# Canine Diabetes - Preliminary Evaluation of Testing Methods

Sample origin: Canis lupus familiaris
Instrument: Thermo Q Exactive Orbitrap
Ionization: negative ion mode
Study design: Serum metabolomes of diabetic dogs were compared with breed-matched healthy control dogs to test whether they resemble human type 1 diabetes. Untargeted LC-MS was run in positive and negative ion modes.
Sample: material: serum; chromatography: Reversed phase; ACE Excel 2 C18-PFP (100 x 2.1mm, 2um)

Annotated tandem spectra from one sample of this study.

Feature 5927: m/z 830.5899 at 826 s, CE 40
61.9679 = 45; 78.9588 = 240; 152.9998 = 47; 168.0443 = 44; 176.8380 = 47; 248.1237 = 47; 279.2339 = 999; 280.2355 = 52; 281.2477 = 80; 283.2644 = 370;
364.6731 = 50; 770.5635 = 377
C45H85NO10P-; most likely C44H84NO8P as [M+HCOO]-. No structure assigned. Class: Glycerophospholipids.
Assigned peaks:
  78.9588 O3P-
  279.2339 C18H31O2-
  283.2644 C18H35O2-

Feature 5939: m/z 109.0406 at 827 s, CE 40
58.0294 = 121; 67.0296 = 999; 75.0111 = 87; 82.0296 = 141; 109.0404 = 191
C5H5N2O-; most likely C5H6N2O as [M-H]-. No structure assigned.
Ranked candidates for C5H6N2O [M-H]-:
  N-[(Z)-2-cyanoethenyl]acetamide, CC(=O)NC=CC#N, p=33%
  N-(1-cyanoethenyl)acetamide, C=C(C#N)NC(C)=O, p=12%
  1-Acetylimidazole, CC(=O)n1ccnc1, p=4%
  none of these, p=51%
Assigned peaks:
  67.0296 C3H3N2- (C2H2O lost)
  82.0296 C4H4NO- (HCN lost)
  109.0404 C5H5N2O- (precursor)

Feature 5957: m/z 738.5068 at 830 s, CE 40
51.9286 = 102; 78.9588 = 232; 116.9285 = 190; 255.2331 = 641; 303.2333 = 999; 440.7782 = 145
[M-H]- of PE 36:4, C41H74NO8P.
Assigned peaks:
  78.9588 O3P-
  255.2331 C16H31O2-
  303.2333 C20H31O2-

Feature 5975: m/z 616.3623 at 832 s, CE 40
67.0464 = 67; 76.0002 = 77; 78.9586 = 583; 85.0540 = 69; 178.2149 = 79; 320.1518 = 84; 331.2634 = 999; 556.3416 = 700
Fragments are those of a lysophosphatidylcholine. Mass fits LPC 22:4, C30H54NO7P, as [M+HCOO]-.
Assigned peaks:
  78.9586 O3P-
  556.3416 C29H51NO7P- (C2H4O2 lost)

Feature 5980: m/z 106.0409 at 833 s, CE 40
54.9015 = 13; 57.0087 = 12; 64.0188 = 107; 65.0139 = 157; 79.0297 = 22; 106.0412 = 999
C5H4N3-; most likely C5H5N3 as [M-H]-. No structure assigned.
Ranked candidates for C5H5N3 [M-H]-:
  2-(1-aminoethylidene)propanedinitrile, CC(N)=C(C#N)C#N, p=6%
  CC(CC#N)=NC#N (in silico), p=5%
  none of these, p=89%
Assigned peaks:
  64.0188 C4H2N- (CH2N2 lost)
  65.0139 C3HN2- (C2H3N lost)
  79.0297 C4H3N2- (HCN lost)
  106.0412 C5H4N3- (precursor)

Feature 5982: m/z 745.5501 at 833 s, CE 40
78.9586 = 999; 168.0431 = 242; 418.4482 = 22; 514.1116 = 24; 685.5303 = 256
SM 34:2;O2, C39H77N2O6P, [M+HCOO]-; sphingomyelin by its class-specific fragments. Only the total of carbons and double bonds is known.
Assigned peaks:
  78.9586 O3P-
  168.0431 C4H11NO4P-
  685.5303 C38H74N2O6P- (C2H4O2 lost)

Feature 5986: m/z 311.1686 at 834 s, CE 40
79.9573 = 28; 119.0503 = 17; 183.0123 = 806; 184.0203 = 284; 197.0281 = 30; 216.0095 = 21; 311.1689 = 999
C17H27O3S-; most likely C17H28O3S as [M-H]-. No structure assigned. Class: Benzene and substituted derivatives.
Ranked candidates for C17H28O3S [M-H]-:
  4-undecan-3-ylbenzenesulfonic acid, CCCCCCCCC(CC)c1ccc(S(=O)(=O)O)cc1, p=13%
  4-undecan-6-ylbenzenesulfonic acid, CCCCCC(CCCCC)c1ccc(S(=O)(=O)O)cc1, p=11%
  C11-LAS, CCCCCCC(CCCC)c1ccc(S(=O)(=O)O)cc1, p=7%
  4-undecan-2-ylbenzenesulfonic acid, CCCCCCCCCC(C)c1ccc(S(=O)(=O)O)cc1, p=7%
  none of these, p=62%
Assigned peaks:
  183.0123 C8H7O3S-
  184.0203 C8H8O3S-•
  311.1689 C17H27O3S- (precursor)

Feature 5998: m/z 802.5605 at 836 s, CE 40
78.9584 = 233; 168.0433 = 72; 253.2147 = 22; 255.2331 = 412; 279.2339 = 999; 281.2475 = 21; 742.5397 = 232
phosphatidylcholine; PC 16:0_18:2; C42H80NO8P; [M+HCOO]-. Double-bond positions are not determined.
Assigned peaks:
  78.9584 O3P-
  168.0433 C4H11NO4P-
  255.2331 C16H31O2-
  279.2339 C18H31O2-
  742.5397 C41H77NO8P- (C2H4O2 lost)

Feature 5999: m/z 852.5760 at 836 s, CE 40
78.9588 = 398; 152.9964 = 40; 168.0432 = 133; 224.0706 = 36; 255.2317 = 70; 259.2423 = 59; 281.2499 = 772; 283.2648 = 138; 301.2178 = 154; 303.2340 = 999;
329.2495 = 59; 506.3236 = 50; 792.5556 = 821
PC 18:1_20:4, C46H82NO8P, [M+HCOO]-; phosphatidylcholine by its class-specific fragments.
Assigned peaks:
  78.9588 O3P-
  152.9964 C3H6O5P-
  168.0432 C4H11NO4P-
  283.2648 C18H35O2-
  301.2178 C20H29O2-
  303.2340 C20H31O2-
  329.2495 C22H33O2-
  792.5556 C45H79NO8P- (C2H4O2 lost)

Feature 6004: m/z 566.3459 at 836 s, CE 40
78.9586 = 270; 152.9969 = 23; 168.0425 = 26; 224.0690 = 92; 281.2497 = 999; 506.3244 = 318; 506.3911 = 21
Fragments are those of a lysophosphatidylcholine. Mass fits LPC 18:1, C26H52NO7P, as [M+HCOO]-. Double-bond position and branching are not determined.
Assigned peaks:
  78.9586 O3P-
  224.0690 C7H15NO5P-
  281.2497 C18H33O2-
  506.3244 C25H49NO7P- (C2H4O2 lost)

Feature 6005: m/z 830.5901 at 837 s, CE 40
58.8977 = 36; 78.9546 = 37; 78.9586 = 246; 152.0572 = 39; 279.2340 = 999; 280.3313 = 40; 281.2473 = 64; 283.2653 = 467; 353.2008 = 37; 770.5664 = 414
C45H85NO10P-; most likely C44H84NO8P as [M+HCOO]-. No structure assigned. Class: Glycerophospholipids.
Assigned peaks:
  78.9586 O3P-
  279.2340 C18H31O2-
  283.2653 C18H35O2-

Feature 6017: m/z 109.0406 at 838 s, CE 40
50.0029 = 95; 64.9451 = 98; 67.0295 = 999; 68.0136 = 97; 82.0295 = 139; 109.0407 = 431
C5H5N2O-; most likely C5H6N2O as [M-H]-. No structure assigned.
Ranked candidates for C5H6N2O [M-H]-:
  N-[(Z)-2-cyanoethenyl]acetamide, CC(=O)NC=CC#N, p=33%
  N-(1-cyanoethenyl)acetamide, C=C(C#N)NC(C)=O, p=12%
  1-Acetylimidazole, CC(=O)n1ccnc1, p=4%
  none of these, p=51%
Assigned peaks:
  50.0029 C3N- (C2H5NO lost)
  67.0295 C3H3N2- (C2H2O lost)
  68.0136 C3H2NO- (C2H3N lost)
  82.0295 C4H4NO- (HCN lost)
  109.0407 C5H5N2O- (precursor)

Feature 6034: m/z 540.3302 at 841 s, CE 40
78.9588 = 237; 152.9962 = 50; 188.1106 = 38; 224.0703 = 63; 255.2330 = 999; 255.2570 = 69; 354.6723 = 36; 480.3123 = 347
Level 3: LPC 16:0 | C24H50NO7P | [M+HCOO]-.
Assigned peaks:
  78.9588 O3P-
  152.9962 C3H6O5P-
  224.0703 C7H15NO5P-
  255.2330 C16H31O2-

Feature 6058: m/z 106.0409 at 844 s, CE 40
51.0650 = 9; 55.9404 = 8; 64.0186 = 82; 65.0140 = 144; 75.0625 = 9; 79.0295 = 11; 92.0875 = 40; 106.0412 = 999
C5H4N3-; most likely C5H5N3 as [M-H]-. No structure assigned.
Ranked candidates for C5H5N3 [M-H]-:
  2-(1-aminoethylidene)propanedinitrile, CC(N)=C(C#N)C#N, p=6%
  CC(CC#N)=NC#N (in silico), p=5%
  none of these, p=89%
Assigned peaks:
  64.0186 C4H2N- (CH2N2 lost)
  65.0140 C3HN2- (C2H3N lost)
  79.0295 C4H3N2- (HCN lost)
  106.0412 C5H4N3- (precursor)

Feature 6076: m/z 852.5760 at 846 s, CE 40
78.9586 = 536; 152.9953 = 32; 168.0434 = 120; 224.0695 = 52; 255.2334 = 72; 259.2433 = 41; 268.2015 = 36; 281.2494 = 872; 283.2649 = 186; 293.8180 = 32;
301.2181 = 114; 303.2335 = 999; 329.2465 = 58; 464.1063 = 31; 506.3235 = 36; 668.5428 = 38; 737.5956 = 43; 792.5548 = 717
Fragments are those of a phosphatidylcholine. Mass fits PC 18:1_20:4, C46H82NO8P, as [M+HCOO]-.
Assigned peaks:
  78.9586 O3P-
  168.0434 C4H11NO4P-
  224.0695 C7H15NO5P-
  255.2334 C16H31O2-
  259.2433 C19H31-
  281.2494 C18H33O2-
  283.2649 C18H35O2-
  301.2181 C20H29O2-
  303.2335 C20H31O2-
  792.5548 C45H79NO8P- (C2H4O2 lost)

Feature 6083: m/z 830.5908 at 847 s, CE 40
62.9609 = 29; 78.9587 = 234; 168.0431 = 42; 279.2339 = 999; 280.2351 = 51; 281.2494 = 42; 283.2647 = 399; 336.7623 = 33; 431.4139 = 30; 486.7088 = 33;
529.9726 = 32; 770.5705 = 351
phosphatidylcholine; PC 18:0_18:2; C44H84NO8P; [M+HCOO]-. Chain lengths come from the fragments; sn-positions and double-bond positions are open.
Assigned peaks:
  78.9587 O3P-
  168.0431 C4H11NO4P-
  279.2339 C18H31O2-
  281.2494 C18H33O2-
  283.2647 C18H35O2-
  770.5705 C43H81NO8P- (C2H4O2 lost)

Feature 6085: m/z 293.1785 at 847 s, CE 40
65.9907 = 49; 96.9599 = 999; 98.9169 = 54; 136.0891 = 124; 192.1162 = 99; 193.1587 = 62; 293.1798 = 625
Ion formula C14H29O4S-; adduct and structure open. Class: Organic sulfuric acids and derivatives.
Assigned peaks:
  96.9599 HO4S-
  136.0891 C9H12O-•
  293.1798 C14H29O4S- (precursor)

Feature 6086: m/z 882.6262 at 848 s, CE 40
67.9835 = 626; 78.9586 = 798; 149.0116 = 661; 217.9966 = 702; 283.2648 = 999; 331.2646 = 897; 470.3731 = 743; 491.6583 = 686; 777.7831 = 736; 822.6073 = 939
[M+HCOO]- of PC 18:0_22:4, C48H88NO8P (rule-based lipid annotation). Double-bond positions are not determined.
Assigned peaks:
  78.9586 O3P-
  283.2648 C18H35O2-
  331.2646 C22H35O2-

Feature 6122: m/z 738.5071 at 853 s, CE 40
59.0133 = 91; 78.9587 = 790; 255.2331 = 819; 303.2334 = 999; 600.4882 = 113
[M-H]- of PE 36:4, C41H74NO8P.
Assigned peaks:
  59.0133 C2H3O2-
  78.9587 O3P-
  255.2331 C16H31O2-
  303.2334 C20H31O2-

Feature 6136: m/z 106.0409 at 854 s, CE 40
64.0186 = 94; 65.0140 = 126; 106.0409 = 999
C5H4N3-; most likely C5H5N3 as [M-H]-. No structure assigned.
Ranked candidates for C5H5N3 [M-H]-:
  2-(1-aminoethylidene)propanedinitrile, CC(N)=C(C#N)C#N, p=6%
  CC(CC#N)=NC#N (in silico), p=5%
  none of these, p=89%
Assigned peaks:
  64.0186 C4H2N- (CH2N2 lost)
  65.0140 C3HN2- (C2H3N lost)
  106.0409 C5H4N3- (precursor)

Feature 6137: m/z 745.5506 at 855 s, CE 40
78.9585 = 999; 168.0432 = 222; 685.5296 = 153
C40H78N2O8P-; most likely C39H77N2O6P as [M+HCOO]-. No structure assigned. Class: Sphingolipids.
Assigned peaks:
  78.9585 O3P-
  168.0432 C4H11NO4P-
  685.5296 C38H74N2O6P- (C2H4O2 lost)

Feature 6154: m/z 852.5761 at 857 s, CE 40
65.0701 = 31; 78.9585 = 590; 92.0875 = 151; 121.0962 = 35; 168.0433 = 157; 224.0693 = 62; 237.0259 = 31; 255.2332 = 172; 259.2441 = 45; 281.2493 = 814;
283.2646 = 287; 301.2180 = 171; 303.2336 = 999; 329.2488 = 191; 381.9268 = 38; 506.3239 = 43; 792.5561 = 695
phosphatidylcholine; PC 18:1_20:4; C46H82NO8P; [M+HCOO]-.
Assigned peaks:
  78.9585 O3P-
  168.0433 C4H11NO4P-
  224.0693 C7H15NO5P-
  255.2332 C16H31O2-
  259.2441 C19H31-
  281.2493 C18H33O2-
  283.2646 C18H35O2-
  301.2180 C20H29O2-
  303.2336 C20H31O2-
  329.2488 C22H33O2-
  792.5561 C45H79NO8P- (C2H4O2 lost)

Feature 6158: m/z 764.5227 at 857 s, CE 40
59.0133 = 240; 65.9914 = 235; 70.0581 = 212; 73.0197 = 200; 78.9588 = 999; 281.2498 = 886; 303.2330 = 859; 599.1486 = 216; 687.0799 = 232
C43H75NO8P-; most likely C43H76NO8P as [M-H]-. No structure assigned. Class: Glycerophospholipids.
Assigned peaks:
  59.0133 C2H3O2-
  78.9588 O3P-
  303.2330 C20H31O2-

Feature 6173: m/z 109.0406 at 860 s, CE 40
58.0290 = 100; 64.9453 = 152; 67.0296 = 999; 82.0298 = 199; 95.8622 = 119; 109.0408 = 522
C5H5N2O-; most likely C5H6N2O as [M-H]-. No structure assigned.
Ranked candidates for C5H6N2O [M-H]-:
  N-[(Z)-2-cyanoethenyl]acetamide, CC(=O)NC=CC#N, p=33%
  N-(1-cyanoethenyl)acetamide, C=C(C#N)NC(C)=O, p=12%
  1-Acetylimidazole, CC(=O)n1ccnc1, p=4%
  none of these, p=51%
Assigned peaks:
  67.0296 C3H3N2- (C2H2O lost)
  82.0298 C4H4NO- (HCN lost)
  109.0408 C5H5N2O- (precursor)

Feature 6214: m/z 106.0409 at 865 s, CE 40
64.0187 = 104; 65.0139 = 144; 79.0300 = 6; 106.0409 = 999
C5H4N3-; most likely C5H5N3 as [M-H]-. No structure assigned.
Ranked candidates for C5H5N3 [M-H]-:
  2-(1-aminoethylidene)propanedinitrile, CC(N)=C(C#N)C#N, p=6%
  CC(CC#N)=NC#N (in silico), p=5%
  none of these, p=89%
Assigned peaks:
  64.0187 C4H2N- (CH2N2 lost)
  65.0139 C3HN2- (C2H3N lost)
  79.0300 C4H3N2- (HCN lost)
  106.0409 C5H4N3- (precursor)

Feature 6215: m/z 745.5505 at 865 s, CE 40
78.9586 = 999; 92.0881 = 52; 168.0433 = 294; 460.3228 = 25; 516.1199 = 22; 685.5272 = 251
Level 3: SM 34:2;O2 | C39H77N2O6P | [M+HCOO]-.
Assigned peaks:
  78.9586 O3P-
  168.0433 C4H11NO4P-

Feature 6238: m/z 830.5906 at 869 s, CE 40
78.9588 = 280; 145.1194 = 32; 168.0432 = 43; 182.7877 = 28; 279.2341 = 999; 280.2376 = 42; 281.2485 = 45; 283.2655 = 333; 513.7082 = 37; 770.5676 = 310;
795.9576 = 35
Lipid: PC 18:0_18:2 (C44H84NO8P, [M+HCOO]-).
Assigned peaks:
  78.9588 O3P-
  168.0432 C4H11NO4P-
  279.2341 C18H31O2-
  281.2485 C18H33O2-

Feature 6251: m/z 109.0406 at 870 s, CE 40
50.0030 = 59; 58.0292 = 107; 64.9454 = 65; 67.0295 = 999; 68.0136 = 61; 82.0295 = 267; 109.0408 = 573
C5H5N2O-; most likely C5H6N2O as [M-H]-. No structure assigned.
Ranked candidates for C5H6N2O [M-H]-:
  N-[(Z)-2-cyanoethenyl]acetamide, CC(=O)NC=CC#N, p=34%
  N-(1-cyanoethenyl)acetamide, C=C(C#N)NC(C)=O, p=12%
  1-Acetylimidazole, CC(=O)n1ccnc1, p=4%
  none of these, p=50%
Assigned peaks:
  50.0030 C3N- (C2H5NO lost)
  67.0295 C3H3N2- (C2H2O lost)
  68.0136 C3H2NO- (C2H3N lost)
  82.0295 C4H4NO- (HCN lost)
  109.0408 C5H5N2O- (precursor)

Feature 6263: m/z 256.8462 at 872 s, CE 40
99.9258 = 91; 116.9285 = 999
Unassigned.
